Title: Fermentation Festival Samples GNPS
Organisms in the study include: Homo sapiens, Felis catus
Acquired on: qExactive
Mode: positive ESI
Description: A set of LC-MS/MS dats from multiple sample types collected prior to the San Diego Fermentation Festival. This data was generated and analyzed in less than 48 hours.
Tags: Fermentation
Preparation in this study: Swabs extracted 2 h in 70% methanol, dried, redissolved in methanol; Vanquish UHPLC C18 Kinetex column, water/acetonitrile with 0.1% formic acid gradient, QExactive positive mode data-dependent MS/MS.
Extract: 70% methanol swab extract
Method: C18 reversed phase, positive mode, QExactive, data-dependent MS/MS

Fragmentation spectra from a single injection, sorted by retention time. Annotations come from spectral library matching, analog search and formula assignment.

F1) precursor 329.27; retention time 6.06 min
103.0392 | 4
107.0858 | 33 C8H11+
109.1014 | 28 C8H13+
111.0808 | 12 C7H11O+
111.1170 | 12 C8H15+
121.1013 | 100 C9H13+
123.1170 | 30 C9H15+
125.0963 | 9 C8H13O+
135.1168 | 91 C10H15+
137.1323 | 21 C10H17+
139.1116 | 10 C9H15O+
149.1322 | 37 C11H17+
153.1272 | 6
163.1478 | 17 C12H19+
177.1632 | 8 C13H21+
219.2104 | 71 C16H27+
237.2209 | 36 C16H29O+
311.2573 | 33 C19H35O3+
Call: Level 3: C19H36O4 | [M+H]+ | MG 16:1 or isomer.

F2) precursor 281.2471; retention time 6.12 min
105.0702 | 39 C8H9+
107.0858 | 49 C8H11+
109.1014 | 100 C8H13+
111.1171 | 61 C8H15+
119.0856 | 51 C9H11+
121.1013 | 51 C9H13+
123.1169 | 52 C9H15+
133.1011 | 89 C10H13+
135.1168 | 45 C10H15+
137.0959 | 25 C9H13O+
137.1325 | 30 C10H17+
147.1166 | 72 C11H15+
149.1324 | 43 C11H17+
151.1115 | 36 C10H15O+
161.1322 | 59
163.1477 | 32 C12H19+
165.1271 | 22 C11H17O+
175.1479 | 51
189.1637 | 31
221.2257 | 23 C16H29+
245.2261 | 95 C18H29+
263.2367 | 40 C18H31O+
Call: C18H32O2, [M+H]+: FA 18:2 or an isomer (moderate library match).

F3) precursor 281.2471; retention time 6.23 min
105.0702 | 32 C8H9+
107.0858 | 48 C8H11+
109.1014 | 100 C8H13+
111.1169 | 54 C8H15+
119.0855 | 35 C9H11+
121.1014 | 35 C9H13+
123.0805 | 16
123.1168 | 48 C9H15+
133.1011 | 76 C10H13+
135.1168 | 37 C10H15+
137.0959 | 28 C9H13O+
137.1322 | 22 C10H17+
147.1165 | 64 C11H15+
149.1321 | 26 C11H17+
151.1115 | 24 C10H15O+
161.1322 | 48
165.1272 | 20 C11H17O+
175.1479 | 25
179.0701 | 24
189.1638 | 16
245.2260 | 55 C18H29+
263.2360 | 22 C18H31O+
Call: Level 3: C18H32O2 | [M+H]+ | FA 18:2 or isomer. Double-bond position and branching are not determined.

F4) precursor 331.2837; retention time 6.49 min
103.0754 | 7
109.1014 | 100 C8H13+
111.1171 | 9 C8H15+
123.1169 | 42 C9H15+
137.1322 | 15 C10H17+
151.1484 | 7 C11H19+
165.1638 | 6 C12H21+
239.2364 | 16 C16H31O+
257.2468 | 22 C16H33O2+
313.2731 | 95 C19H37O3+
Call: [M+H]+ of C19H38O4. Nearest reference: MG 16:0; the fit is partial.

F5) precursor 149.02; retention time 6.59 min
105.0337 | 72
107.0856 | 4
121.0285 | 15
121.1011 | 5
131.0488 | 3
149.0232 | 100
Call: No annotation.

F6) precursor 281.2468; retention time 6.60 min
105.0701 | 37 C8H9+
107.0858 | 50 C8H11+
109.1014 | 99 C8H13+
111.1171 | 67 C8H15+
119.0858 | 51 C9H11+
121.1014 | 72 C9H13+
123.1169 | 54 C9H15+
133.1010 | 79 C10H13+
135.1168 | 46 C10H15+
137.0958 | 28 C9H13O+
137.1323 | 31 C10H17+
147.1166 | 72 C11H15+
149.1324 | 42 C11H17+
151.1115 | 29 C10H15O+
161.1323 | 67
163.1477 | 30 C12H19+
165.1267 | 31 C11H17O+
175.1481 | 47
189.1633 | 25
221.2269 | 27 C16H29+
245.2261 | 100 C18H29+
263.2365 | 46 C18H31O+
Call: Level 3: C18H32O2 | [M+H]+ | FA 18:2 or isomer.

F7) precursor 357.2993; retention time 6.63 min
107.0858 | 36 C8H11+
109.1014 | 55 C8H13+
111.0807 | 14 C7H11O+
111.1170 | 22 C8H15+
121.1013 | 100 C9H13+
123.1168 | 22 C9H15+
125.0961 | 9 C8H13O+
125.1326 | 6 C9H17+
135.1167 | 93 C10H15+
137.1324 | 9 C10H17+
139.1116 | 9 C9H15O+
149.1323 | 46 C11H17+
151.1479 | 12 C11H19+
153.1271 | 8 C10H17O+
163.1479 | 20 C12H19+
165.1635 | 11 C12H21+
167.1429 | 4 C11H19O+
177.1634 | 12 C13H21+
191.1790 | 9 C14H23+
247.2416 | 69 C18H31+
265.2521 | 48 C18H33O+
339.2889 | 48 C21H39O3+
Call: Level 3: C21H40O4 | [M+H]+ | MG 18:1 or isomer. Double-bond position and branching are not determined.

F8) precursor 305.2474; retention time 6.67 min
107.0858 | 36 C8H11+
109.1014 | 29 C8H13+
119.0857 | 27 C9H11+
121.1012 | 69 C9H13+
131.0853 | 18 C10H11+
133.1013 | 25 C10H13+
135.1168 | 33 C10H15+
137.1324 | 16 C10H17+
145.1008 | 16
147.1163 | 30 C11H15+
149.1321 | 24 C11H17+
161.1321 | 21 C12H17+
163.1476 | 21 C12H19+
177.1633 | 21 C13H21+
185.1317 | 19
207.1378 | 30 C13H19O2+
221.1535 | 43 C14H21O2+
235.1680 | 23 C15H23O2+
241.1118 | 17
269.2261 | 27 C20H29+
287.2357 | 33 C20H31O+
305.2482 | 100 C20H33O2+ (precursor)
Call: Level 3: C20H32O2 | [M+H]+ | FA 20:4 or isomer.

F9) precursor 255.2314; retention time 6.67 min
107.0858 | 53 C8H11+
109.1015 | 50 C8H13+
111.0806 | 33 C7H11O+
111.1170 | 29 C8H15+
115.0756 | 9 C6H11O2+
121.1012 | 81 C9H13+
123.1167 | 34 C9H15+
125.0961 | 32 C8H13O+
125.1324 | 8 C9H17+
129.0907 | 10 C7H13O2+
135.1167 | 100 C10H15+
137.1321 | 19 C10H17+
139.1116 | 39 C9H15O+
149.1323 | 86
153.1271 | 26 C10H17O+
163.1479 | 56
167.1429 | 23 C11H19O+
177.1637 | 19 C13H21+
181.1583 | 14 C12H21O+
195.1377 | 12
219.2103 | 72
237.2206 | 22
Call: Tentative: FA 16:1 (C16H30O2, [M+H]+).

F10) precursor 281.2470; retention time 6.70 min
105.0701 | 22 C8H9+
107.0857 | 31 C8H11+
109.1013 | 53 C8H13+
111.1170 | 53 C8H15+
119.0855 | 37 C9H11+
121.1012 | 35 C9H13+
123.1168 | 34 C9H15+
133.1011 | 58 C10H13+
135.1167 | 34 C10H15+
137.1324 | 18 C10H17+
147.1166 | 48 C11H15+
149.1323 | 31 C11H17+
151.1115 | 19 C10H15O+
161.1322 | 46
163.1480 | 29 C12H19+
165.1270 | 20 C11H17O+
175.1479 | 36
179.1428 | 18 C12H19O+
189.1634 | 25
221.2259 | 19 C16H29+
245.2258 | 100 C18H29+
263.2364 | 42 C18H31O+
Call: Tentative: FA 18:2 (C18H32O2, [M+H]+).

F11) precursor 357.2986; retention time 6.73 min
107.0857 | 30 C8H11+
109.1012 | 42 C8H13+
111.1170 | 12 C8H15+
121.1012 | 100 C9H13+
123.1165 | 12 C9H15+
125.0960 | 20 C8H13O+
135.1167 | 79 C10H15+
137.1324 | 9 C10H17+
149.1325 | 43 C11H17+
151.1478 | 6 C11H19+
163.1485 | 9 C12H19+
177.1634 | 9 C13H21+
191.1795 | 9 C14H23+
212.9586 | 5
247.2420 | 54 C18H31+
265.2521 | 32 C18H33O+
293.1674 | 5
336.1964 | 5
339.2897 | 38 C21H39O3+
Call: Level 3: C21H40O4 | [M+H]+ | MG 18:1 or isomer.

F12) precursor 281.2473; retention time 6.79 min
105.0702 | 20 C8H9+
107.0855 | 26 C8H11+
109.1016 | 63 C8H13+
111.1172 | 40 C8H15+
119.0856 | 35 C9H11+
121.1014 | 45 C9H13+
123.1168 | 25 C9H15+
133.1011 | 50 C10H13+
135.1166 | 25 C10H15+
137.0962 | 18 C9H13O+
147.1167 | 48 C11H15+
149.1326 | 33 C11H17+
151.1118 | 16 C10H15O+
161.1325 | 47
163.1476 | 28 C12H19+
165.1273 | 18 C11H17O+
175.1484 | 28
189.1636 | 24
193.1583 | 15 C13H21O+
221.2257 | 20 C16H29+
245.2261 | 100 C18H29+
263.2362 | 36 C18H31O+
Call: Level 3: C18H32O2 | [M+H]+ | FA 18:2 or isomer.

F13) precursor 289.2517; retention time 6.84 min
107.0859 | 12 C8H11+
109.1014 | 10 C8H13+
121.1012 | 27 C9H13+
131.0857 | 23 C10H11+
133.1010 | 24 C10H13+
135.1169 | 48 C10H15+
145.1011 | 11 C11H13+
147.1167 | 9 C11H15+
149.1320 | 27 C11H17+
159.1163 | 10 C12H15+
161.1316 | 10 C12H17+
163.1479 | 24 C12H19+
173.1320 | 20 C13H17+
175.1474 | 11 C13H19+
177.1639 | 10 C13H21+
187.1484 | 10 C14H19+
189.1635 | 7 C14H21+
191.1789 | 12 C14H23+
201.1632 | 8 C15H21+
205.1952 | 7 C15H25+
271.2411 | 100 C20H31+
289.2520 | 98 C20H33O+ (precursor)
Call: [M+H-H2O]+ of FA 20:3, C20H34O2; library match, given at the level the spectrum supports. The chain is known only by its carbons and double bonds.

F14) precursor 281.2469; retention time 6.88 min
107.0859 | 15 C8H11+
109.1013 | 100 C8H13+
111.1172 | 25 C8H15+
119.0856 | 16 C9H11+
121.1013 | 30 C9H13+
123.1170 | 70 C9H15+
133.1013 | 33 C10H13+
135.1171 | 17 C10H15+
137.0960 | 8 C9H13O+
137.1324 | 25 C10H17+
147.1166 | 25 C11H15+
149.1325 | 18 C11H17+
151.1117 | 24 C10H15O+
151.1479 | 23 C11H19+
161.1319 | 27
165.1274 | 9 C11H17O+
175.1479 | 27
189.1631 | 13
221.2257 | 46 C16H29+
235.2413 | 23
245.2261 | 55 C18H29+
263.2369 | 29 C18H31O+
Call: Tentative: FA 18:2 (C18H32O2, [M+H]+).

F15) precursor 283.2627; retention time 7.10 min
107.0858 | 62 C8H11+
109.1014 | 56 C8H13+
111.0804 | 30 C7H11O+
111.1170 | 41 C8H15+
115.0754 | 14 C6H11O2+
121.1013 | 83 C9H13+
123.1170 | 34 C9H15+
125.0962 | 46 C8H13O+
135.1167 | 100 C10H15+
137.1323 | 20 C10H17+
139.1114 | 44 C9H15O+
149.1323 | 90 C11H17+
153.1272 | 34 C10H17O+
163.1477 | 54
167.1425 | 17 C11H19O+
177.1636 | 40
181.1584 | 14 C12H21O+
191.1791 | 27
205.1947 | 12 C15H25+
209.1898 | 12 C14H25O+
247.2417 | 64 C18H31+
265.2520 | 20 C18H33O+
Call: Tentative: FA 18:1 (C18H34O2, [M+H]+).

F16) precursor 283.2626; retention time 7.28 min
107.0858 | 53 C8H11+
109.1017 | 40 C8H13+
111.0807 | 33 C7H11O+
111.1172 | 41 C8H15+
121.1013 | 79 C9H13+
123.1168 | 29 C9H15+
125.0961 | 28 C8H13O+
129.0916 | 8 C7H13O2+
135.1167 | 100 C10H15+
137.1321 | 9 C10H17+
139.1117 | 36 C9H15O+
149.1324 | 74 C11H17+
153.1272 | 32 C10H17O+
163.1474 | 59
167.1427 | 10 C11H19O+
177.1635 | 30
181.1584 | 8 C12H21O+
191.1795 | 10
195.1734 | 7 C13H23O+
231.8989 | 13
247.2417 | 42 C18H31+
265.2517 | 19 C18H33O+
Call: Level 3: C18H34O2 | [M+H]+ | FA 18:1 or isomer.
